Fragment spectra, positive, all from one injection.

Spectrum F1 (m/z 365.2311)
#1 x=81.070 y=53 "C6H9+"
#2 x=93.070 y=66 "C7H9+"
#3 x=95.050 y=42 "C6H7O+"
#4 x=95.086 y=93 "C7H11+"
#5 x=99.044 y=69 "C5H7O2+"
#6 x=107.086 y=73 "C8H11+"
#7 x=109.065 y=42 "C7H9O+"
#8 x=109.103 y=54
#9 x=119.087 y=53
#10 x=123.044 y=44 "C7H7O2+"
#11 x=123.081 y=64
#12 x=125.096 y=48
#13 x=133.101 y=55 "C10H13+"
#14 x=291.195 y=100
Call: Level 3: related to the [M+H]+ ion of 14-hydroxy-14-(hydroxymethyl)-5,9-dimethyltetracyclo[11.2.1.0,.0,]hexadecane-5-carboxylic acid, CC1(C(=O)O)CCCC2(C)C3CCC4CC3(CCC12)CC4(O)CO, with +CO (+27.9949 Da). 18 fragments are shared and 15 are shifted. So [M+H]+ of C21H32O5. The link is tentative. Observed at 4.5 min.

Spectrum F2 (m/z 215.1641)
#1 x=81.070 y=35 "C6H9+"
#2 x=83.086 y=19 "C6H11+"
#3 x=93.070 y=16 "C7H9+"
#4 x=95.086 y=6 "C7H11+"
#5 x=109.101 y=8 "C8H13+"
#6 x=111.081 y=7 "C7H11O+"
#7 x=123.117 y=100 "C9H15+ (C3H8O3 lost)"
#8 x=124.120 y=12
#9 x=133.101 y=37 "C10H13+ (C2H10O3 lost)"
#10 x=141.127 y=6 "C9H17O+ (C3H6O2 lost)"
#11 x=151.112 y=12 "C10H15O+ (C2H8O2 lost)"
#12 x=169.122 y=8 "C10H17O2+ (C2H6O lost)"
#13 x=187.133 y=58 "C10H19O3+ (C2H4 lost)"
#14 x=188.136 y=8
Call: Likely formula C12H22O3 ([M+H]+, ion C12H23O3+). Likely class: Fatty Acyls. Observed at 4.7 min.
Chance of each structure for C12H22O3 [M+H]+: ethyl 9-oxodecanoate, CCOC(=O)CCCCCCCC(C)=O (0.43) | something else (0.57)

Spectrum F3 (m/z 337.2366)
#1 x=81.070 y=31 "C6H9+"
#2 x=89.060 y=33
#3 x=93.070 y=18 "C7H9+"
#4 x=95.086 y=37 "C7H11+"
#5 x=107.086 y=17 "C8H11+"
#6 x=109.101 y=20 "C8H13+"
#7 x=121.101 y=17 "C9H13+"
#8 x=123.081 y=21
#9 x=151.076 y=15 "C9H11O2+"
#10 x=151.098 y=23
#11 x=193.122 y=17 "C12H17O2+"
#12 x=291.195 y=100 "C18H27O3+ (C2H6O lost)"
#13 x=292.198 y=22
#14 x=337.236 y=81 "C20H33O4+ (precursor)"
Call: The ion is C20H33O4+. Observed at 5.4 min.

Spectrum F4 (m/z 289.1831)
#1 x=81.070 y=22 "C6H9+"
#2 x=91.055 y=33 "C7H7+"
#3 x=93.070 y=24 "C7H9+"
#4 x=95.086 y=26 "C7H11+"
#5 x=107.086 y=26 "C8H11+"
#6 x=109.102 y=27 "C8H13+"
#7 x=111.081 y=18 "C7H11O+"
#8 x=121.101 y=36 "C9H13+"
#9 x=133.101 y=16 "C10H13+"
#10 x=147.117 y=17 "C11H15+"
#11 x=189.164 y=43 "C14H21+"
#12 x=253.162 y=15 "C15H25OS+ (2 H2O lost)"
#13 x=271.172 y=100 "C15H27O2S+ (H2O lost)"
#14 x=272.176 y=21
Call: The ion is best explained as C15H29O3S+. Observed at 4.2 min.

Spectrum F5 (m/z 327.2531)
#1 x=76.040 y=37
#2 x=81.070 y=51 "C6H9+"
#3 x=83.086 y=23 "C6H11+"
#4 x=95.086 y=100 "C7H11+"
#5 x=96.089 y=9
#6 x=97.102 y=34 "C7H13+"
#7 x=109.101 y=52 "C8H13+"
#8 x=111.117 y=25 "C8H15+"
#9 x=117.055 y=24 "C5H9O3+"
#10 x=123.117 y=30 "C9H15+"
#11 x=137.132 y=20 "C10H17+"
#12 x=193.195 y=15 "C14H25+"
#13 x=211.205 y=25 "C14H27O+"
#14 x=327.253 y=9 "C19H35O4+ (precursor)"
Call: The ion is C19H35O4+. Observed at 5.4 min.

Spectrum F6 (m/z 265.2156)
#1 x=81.070 y=66 "C6H9+"
#2 x=93.070 y=48 "C7H9+"
#3 x=95.086 y=72 "C7H11+"
#4 x=105.070 y=49 "C8H9+"
#5 x=107.086 y=79 "C8H11+"
#6 x=109.101 y=56 "C8H13+"
#7 x=119.086 y=36 "C9H11+"
#8 x=121.101 y=45 "C9H13+"
#9 x=135.117 y=48 "C10H15+"
#10 x=159.117 y=38
#11 x=161.132 y=100 "C12H17+"
#12 x=229.195 y=69 "C17H25+ (2 H2O lost)"
#13 x=247.206 y=44 "C17H27O+ (H2O lost)"
#14 x=265.216 y=50 "C17H29O2+ (precursor)"
Call: The ion is C17H29O2+. Observed at 5.3 min.

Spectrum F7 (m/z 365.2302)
#1 x=81.070 y=8 "C6H9+"
#2 x=89.060 y=8
#3 x=93.070 y=8 "C7H9+"
#4 x=95.086 y=11 "C7H11+"
#5 x=99.081 y=8 "C6H11O+"
#6 x=105.070 y=6 "C8H9+"
#7 x=107.086 y=8 "C8H11+"
#8 x=109.103 y=10
#9 x=119.086 y=6 "C9H11+"
#10 x=121.101 y=7 "C9H13+"
#11 x=135.117 y=6 "C10H15+"
#12 x=193.122 y=6 "C12H17O2+"
#13 x=251.125 y=9 "C12H20NaO4+"
#14 x=365.229 y=100 "C19H34NaO5+ (precursor)"
Call: The ion is C19H34NaO5+. Another ion of the same compound would help confirm this. Observed at 5.2 min.

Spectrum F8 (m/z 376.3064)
#1 x=81.070 y=25 "C6H9+"
#2 x=93.070 y=21 "C7H9+"
#3 x=95.086 y=22 "C7H11+"
#4 x=97.102 y=18 "C7H13+"
#5 x=107.086 y=24 "C8H11+"
#6 x=109.101 y=62 "C8H13+"
#7 x=125.096 y=30
#8 x=149.132 y=20 "C11H17+"
#9 x=155.107 y=39 "C9H15O2+"
#10 x=173.117 y=100 "C9H17O3+"
#11 x=195.138 y=20 "C12H19O2+"
#12 x=201.148 y=67 "C11H21O3+"
#13 x=217.147 y=19
#14 x=277.216 y=40 "C18H29O2+ (C2H13NO3 lost)"
Call: Likely formula C20H38O5 ([M+NH4]+, ion C20H42NO5+). Observed at 4.8 min.

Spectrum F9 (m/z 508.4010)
#1 x=81.070 y=51 "C6H9+"
#2 x=89.060 y=100
#3 x=93.070 y=35 "C7H9+"
#4 x=95.086 y=53 "C7H11+"
#5 x=103.040 y=28 "C4H7O3+"
#6 x=105.070 y=28 "C8H9+"
#7 x=107.086 y=72 "C8H11+"
#8 x=109.101 y=72 "C8H13+"
#9 x=121.101 y=37 "C9H13+"
#10 x=125.096 y=64
#11 x=133.086 y=59
#12 x=133.103 y=28
#13 x=143.107 y=57 "C8H15O2+"
#14 x=147.117 y=33 "C11H15+"
Call: The ion is C30H54NO5+. Observed at 5.8 min.

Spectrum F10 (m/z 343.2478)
#1 x=81.070 y=59 "C6H9+"
#2 x=83.086 y=36 "C6H11+"
#3 x=93.070 y=40 "C7H9+"
#4 x=95.086 y=67 "C7H11+"
#5 x=97.102 y=31 "C7H13+"
#6 x=107.086 y=37 "C8H11+"
#7 x=109.101 y=65 "C8H13+"
#8 x=121.101 y=100 "C9H13+"
#9 x=135.117 y=52 "C10H15+"
#10 x=139.112 y=55 "C9H15O+"
#11 x=191.179 y=67 "C14H23+"
#12 x=209.190 y=34 "C14H25O+"
#13 x=227.200 y=55 "C14H27O2+"
#14 x=240.232 y=69
Call: The ion is C19H35O5+. Another ion of the same compound would help confirm this. Observed at 4.8 min.

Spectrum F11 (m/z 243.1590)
#1 x=81.070 y=41 "C6H9+"
#2 x=91.056 y=25
#3 x=93.071 y=27
#4 x=95.086 y=33 "C7H11+"
#5 x=97.102 y=45 "C7H13+"
#6 x=105.070 y=23 "C8H9+"
#7 x=107.086 y=60 "C8H11+"
#8 x=109.101 y=56 "C8H13+"
#9 x=123.117 y=30 "C9H15+"
#10 x=125.096 y=51
#11 x=133.101 y=100 "C10H13+"
#12 x=151.112 y=95 "C10H15O+ (C3H8O3 lost)"
#13 x=189.115 y=26
#14 x=197.156 y=23
Call: Level 3: related to the [M+H]+ ion of 2-[(2R,5S)-5-[(2S)-2-hydroxybutyl]oxolan-2-yl]propanoic acid, CCC(O)CC1CCC(C(C)C(=O)O)O1, with +C2H2 (+26.0157 Da). 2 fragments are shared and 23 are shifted. Ion C13H23O4+, neutral C13H22O4. The link is tentative. Observed at 4.7 min.

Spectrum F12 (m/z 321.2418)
#1 x=81.070 y=79 "C6H9+"
#2 x=93.070 y=65 "C7H9+"
#3 x=95.050 y=92 "C6H7O+"
#4 x=95.086 y=100 "C7H11+"
#5 x=107.086 y=72 "C8H11+"
#6 x=109.102 y=57 "C8H13+"
#7 x=119.086 y=60 "C9H11+"
#8 x=121.101 y=51 "C9H13+"
#9 x=133.101 y=52 "C10H13+"
#10 x=151.112 y=97 "C10H15O+"
#11 x=163.112 y=51 "C11H15O+"
#12 x=165.130 y=53
#13 x=275.200 y=75 "C18H27O2+ (C2H6O lost)"
#14 x=277.220 y=50
Call: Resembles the [M+H-H2O]+ spectrum of FA 18:3;O2 (m/z 293.2111); the precursor differs by +C2H4. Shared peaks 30, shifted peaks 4. Ion formula C20H33O3+. Treat the relationship as a lead only. Observed at 5.0 min.

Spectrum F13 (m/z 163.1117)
#1 x=79.055 y=10 "C6H7+ (C5H8O lost)"
#2 x=81.070 y=11 "C6H9+ (C5H6O lost)"
#3 x=93.070 y=15 "C7H9+ (C4H6O lost)"
#4 x=95.086 y=9 "C7H11+ (C4H4O lost)"
#5 x=105.034 y=100 "C7H5O+ (C4H10 lost)"
#6 x=105.070 y=12 "C8H9+ (C3H6O lost)"
#7 x=106.037 y=9
#8 x=107.087 y=19
#9 x=119.086 y=13 "C9H11+ (C2H4O lost)"
#10 x=135.117 y=9 "C10H15+ (CO lost)"
#11 x=139.984 y=15
#12 x=145.101 y=17 "C11H13+ (H2O lost)"
#13 x=147.117 y=11
#14 x=163.112 y=33 "C11H15O+ (precursor)"
Call: The ion is C11H15O+. Observed at 4.7 min.

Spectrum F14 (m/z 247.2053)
#1 x=81.070 y=22 "C6H9+"
#2 x=95.086 y=36 "C7H11+"
#3 x=107.086 y=32 "C8H11+"
#4 x=109.101 y=22 "C8H13+"
#5 x=121.101 y=29 "C9H13+"
#6 x=124.087 y=83
#7 x=133.101 y=29 "C10H13+"
#8 x=135.117 y=23 "C10H15+"
#9 x=145.101 y=22 "C11H13+"
#10 x=159.117 y=30 "C12H15+ (C5H12O lost)"
#11 x=173.132 y=27 "C13H17+ (C4H10O lost)"
#12 x=229.195 y=100 "C17H25+ (H2O lost)"
#13 x=230.198 y=23
#14 x=247.205 y=83 "C17H27O+ (precursor)"
Call: The ion is C17H27O+. Observed at 5.3 min.

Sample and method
Listed for the study as a whole: Homo sapiens, environmental samples
Instrument: Orbitrap (Q-Exactive)
Preparation in this study: Swab samples analysed by untargeted LC-MS/MS on a Q-Exactive Orbitrap.
Study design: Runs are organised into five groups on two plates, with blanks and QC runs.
Material: swab
